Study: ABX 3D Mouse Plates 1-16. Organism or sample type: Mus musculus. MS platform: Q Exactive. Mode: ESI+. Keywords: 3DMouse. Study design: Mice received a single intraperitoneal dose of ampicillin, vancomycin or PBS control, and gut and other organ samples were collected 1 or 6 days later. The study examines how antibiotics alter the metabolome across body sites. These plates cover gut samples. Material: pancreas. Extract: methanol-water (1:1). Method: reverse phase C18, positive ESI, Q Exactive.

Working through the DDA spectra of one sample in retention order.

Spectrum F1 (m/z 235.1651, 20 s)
118.086 100 C5H12NO2+
131.994 29
84.081 12 C5H10N+
129.102 9 C6H13N2O+
130.050 9
60.045 7 C2H6NO+
78.018 6
100.022 6
130.086 5 C6H12NO2+
84.045 5 C4H6NO+
-> Ion formula C10H23N2O4+; adduct and structure open. Confidence 0.96.

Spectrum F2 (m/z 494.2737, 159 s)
110.072 100 C5H8N3+
227.114 62 C9H15N4O3+
169.098 53 C8H13N2O2+
70.066 43 C4H8N+
141.103 35 C7H13N2O+
494.273 29 precursor
84.081 13 C5H10N+
72.081 11 C4H10N+
377.227 11
86.097 10 C5H12N+
-> C22H36N7O6+; most likely C22H35N7O6 as [M+H]+. No structure assigned. Likely class: Polypeptides. Confidence 0.98.

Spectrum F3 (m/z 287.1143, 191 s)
175.087 100 C10H11N2O+
230.093 65 C12H12N3O2+ (loss of C2H3NO)
186.103 9 C11H12N3+
273.100 7 C13H13N4O3+ (loss of CH2)
157.076 6 C10H9N2+
257.104 5 C13H13N4O2+ (loss of CH2O)
267.244 5
119.953 5
221.951 5
121.871 5
-> C14H15N4O3+; most likely C14H14N4O3 as [M+H]+. No structure assigned. Likely class: Pteridines and derivatives. Confidence 0.94.
Ranked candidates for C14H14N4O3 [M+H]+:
  10-(methoxymethyl)-7,8-dimethylbenzo[g]pteridine-2,4-dione, COCn1c2nc(=O)[nH]c(=O)c-2nc2cc(C)c(C)cc21: 0.32
  10-(2-hydroxyethyl)-7,8-dimethylbenzo[g]pteridine-2,4-dione, Cc1cc2nc3c(=O)[nH]c(=O)nc-3n(CCO)c2cc1C: 0.08
  COCn1c(=O)nc(O)c2nc3cc(C)c(C)cc3nc21 (in silico): 0.04
  Cc1cc2c(cc1C)[n+]([O-])c1c(=O)n(C)c(=O)nc-1n2C: 0.03
  other: 0.53

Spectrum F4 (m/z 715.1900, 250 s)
86.097 100 C5H12N+
84.045 68 C4H6NO+
129.102 54 C6H13N2O+
84.081 52 C5H10N+
120.081 40 C8H10N+
74.060 33 C3H8NO+
102.055 32 C4H8NO2+
56.050 31 C3H6N+
70.066 29 C4H8N+
104.053 24 C4H10NS+
-> Formula C25H39N4O16PS ([M+H]+), rings plus double bonds: 9. No structure assigned.

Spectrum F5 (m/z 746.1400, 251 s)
120.081 100 C8H10N+
86.097 99 C5H12N+
84.081 57 C5H10N+
129.102 55 C6H13N2O+
70.065 52 C4H8N+
84.045 52 C4H6NO+
72.081 25 C4H10N+
56.050 22 C3H6N+
87.055 18 C3H7N2O+
74.060 15 C3H8NO+
-> C21H36N3O24S+ fits the precursor and fragments; [M+H]+ of C21H35N3O24S. Structure not assigned.
